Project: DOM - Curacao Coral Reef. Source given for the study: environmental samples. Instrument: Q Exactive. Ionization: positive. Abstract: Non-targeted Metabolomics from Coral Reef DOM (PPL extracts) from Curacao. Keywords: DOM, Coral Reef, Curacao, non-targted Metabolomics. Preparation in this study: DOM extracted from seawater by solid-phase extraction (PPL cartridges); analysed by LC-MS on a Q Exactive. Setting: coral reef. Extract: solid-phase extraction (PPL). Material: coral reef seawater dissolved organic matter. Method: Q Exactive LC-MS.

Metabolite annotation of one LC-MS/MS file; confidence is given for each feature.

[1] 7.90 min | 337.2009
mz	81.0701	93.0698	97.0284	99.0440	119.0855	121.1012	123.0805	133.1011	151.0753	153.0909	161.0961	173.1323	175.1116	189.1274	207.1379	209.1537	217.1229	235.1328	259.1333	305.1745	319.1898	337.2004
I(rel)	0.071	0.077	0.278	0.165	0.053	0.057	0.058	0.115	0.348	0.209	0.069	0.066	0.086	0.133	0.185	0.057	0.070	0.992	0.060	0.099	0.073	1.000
assignment	C6H9+	C7H9+	C5H5O2+	C5H7O2+	C9H11+	C9H13+	C8H11O+	C10H13+	C9H11O2+	C9H13O2+	C11H13O+	C13H17+	C12H15O+	C13H17O+	C13H19O2+	C13H21O2+	C14H17O2+	C14H19O3+	C16H19O3+	C18H25O4+	C19H27O4+	C19H29O5+ (precursor)
Result: The ion is C19H29O5+.

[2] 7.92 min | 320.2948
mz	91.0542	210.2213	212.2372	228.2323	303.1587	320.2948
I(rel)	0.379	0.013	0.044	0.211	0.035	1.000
assignment	C7H7+	-	C14H30N+	C14H30NO+	-	C21H38NO+ (precursor)
Result: Likely formula C21H38NO ([M]+, ion C21H38NO+). Class: Benzene and substituted derivatives.
Ranked candidates for C21H38NO [M]+: benzyl-(12-hydroxydodecyl)-dimethylazanium, C[N+](C)(CCCCCCCCCCCCO)Cc1ccccc1, p=48% | benzyl-(2-hydroxydodecyl)-dimethylazanium, CCCCCCCCCCC(O)C[N+](C)(C)Cc1ccccc1, p=12% | benzyl-(11-hydroxydodecyl)-dimethylazanium, CC(O)CCCCCCCCCC[N+](C)(C)Cc1ccccc1, p=10% | other, p=30%

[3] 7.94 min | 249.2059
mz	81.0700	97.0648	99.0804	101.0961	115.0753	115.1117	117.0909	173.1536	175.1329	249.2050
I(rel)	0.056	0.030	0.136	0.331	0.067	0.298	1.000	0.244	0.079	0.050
assignment	C6H9+	-	C6H11O+	C6H13O+	C6H11O2+	C7H15O+	C6H13O2+	C10H21O2+	C9H19O3+	C13H29O4+ (precursor)
Result: Likely formula C13H28O4 ([M+H]+, ion C13H29O4+). Class: Organooxygen compounds.

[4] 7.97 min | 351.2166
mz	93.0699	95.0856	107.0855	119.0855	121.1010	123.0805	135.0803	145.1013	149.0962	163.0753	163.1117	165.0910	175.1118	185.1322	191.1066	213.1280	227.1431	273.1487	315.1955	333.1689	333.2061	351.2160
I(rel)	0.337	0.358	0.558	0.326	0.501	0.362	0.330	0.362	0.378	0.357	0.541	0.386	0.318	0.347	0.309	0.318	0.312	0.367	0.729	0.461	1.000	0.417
assignment	C7H9+	C7H11+	C8H11+	C9H11+	C9H13+	C8H11O+	C9H11O+	C11H13+	C10H13O+	C10H11O2+	C11H15O+	C10H13O2+	C12H15O+	C14H17+	C12H15O2+	-	-	C17H21O3+	C20H27O3+	-	C20H29O4+	C20H31O5+ (precursor)
Result: The ion is C20H31O5+.

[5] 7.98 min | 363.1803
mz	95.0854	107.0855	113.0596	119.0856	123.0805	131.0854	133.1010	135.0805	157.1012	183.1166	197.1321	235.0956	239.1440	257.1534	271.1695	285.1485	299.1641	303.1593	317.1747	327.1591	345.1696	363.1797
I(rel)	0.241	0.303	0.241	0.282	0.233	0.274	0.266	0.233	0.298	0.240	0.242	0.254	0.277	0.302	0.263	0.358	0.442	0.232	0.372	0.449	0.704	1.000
assignment	C7H11+	C8H11+	C6H9O2+	C9H11+	C8H11O+	C10H11+	C10H13+	C9H11O+	C12H13+	C14H15+	C15H17+	C13H15O4+	C17H19O+	C17H21O2+	C18H23O2+	C18H21O3+	C19H23O3+	C18H23O4+	C19H25O4+	C20H23O4+	C20H25O5+	C20H27O6+ (precursor)
Result: Likely formula C20H26O6 ([M+H]+, ion C20H27O6+).

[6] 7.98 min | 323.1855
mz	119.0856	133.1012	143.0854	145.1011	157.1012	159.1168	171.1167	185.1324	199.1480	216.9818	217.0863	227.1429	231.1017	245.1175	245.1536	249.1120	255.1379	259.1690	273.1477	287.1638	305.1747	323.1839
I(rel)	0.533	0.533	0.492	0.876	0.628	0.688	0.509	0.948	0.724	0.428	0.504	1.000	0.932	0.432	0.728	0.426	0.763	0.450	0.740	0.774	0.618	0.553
assignment	C9H11+	C10H13+	C11H11+	C11H13+	C12H13+	C12H15+	C13H15+	C14H17+	C15H19+	-	-	C16H19O+	-	C15H17O3+	C16H21O2+	C14H17O4+	C17H19O2+	C17H23O2+	C17H21O3+	C18H23O3+	C18H25O4+	C18H27O5+ (precursor)
Result: Likely formula C18H26O5 ([M+H]+, ion C18H27O5+).

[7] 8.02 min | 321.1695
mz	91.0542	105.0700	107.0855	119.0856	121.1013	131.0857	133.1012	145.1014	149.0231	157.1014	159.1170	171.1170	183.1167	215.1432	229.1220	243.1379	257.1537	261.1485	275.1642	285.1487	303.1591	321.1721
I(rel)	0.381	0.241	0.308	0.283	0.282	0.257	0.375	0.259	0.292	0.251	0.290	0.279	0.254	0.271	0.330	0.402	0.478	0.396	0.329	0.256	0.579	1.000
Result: Not annotated.

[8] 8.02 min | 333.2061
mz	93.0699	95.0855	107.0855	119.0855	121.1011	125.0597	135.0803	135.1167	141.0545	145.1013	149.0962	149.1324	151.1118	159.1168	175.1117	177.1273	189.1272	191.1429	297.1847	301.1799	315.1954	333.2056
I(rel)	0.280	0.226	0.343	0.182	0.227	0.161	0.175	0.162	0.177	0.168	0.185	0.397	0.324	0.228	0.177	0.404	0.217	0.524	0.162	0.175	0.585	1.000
assignment	C7H9+	C7H11+	C8H11+	C9H11+	C9H13+	-	C9H11O+	C10H15+	-	C11H13+	C10H13O+	C11H17+	-	C12H15+	C12H15O+	C12H17O+	C13H17O+	C13H19O+	C20H25O2+	-	C20H27O3+	C20H29O4+ (precursor)
Result: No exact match. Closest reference: Burrodin, C=C1C(=O)OC2CC(C)C3C(O)CC(=O)C3(C)CC12 ([M+H]+ 265.1434), shifted by +68.0626 (+C5H8). Likely C20H28O4, observed as [M+H]+. The link is tentative. Possibly an in-source product of 4.
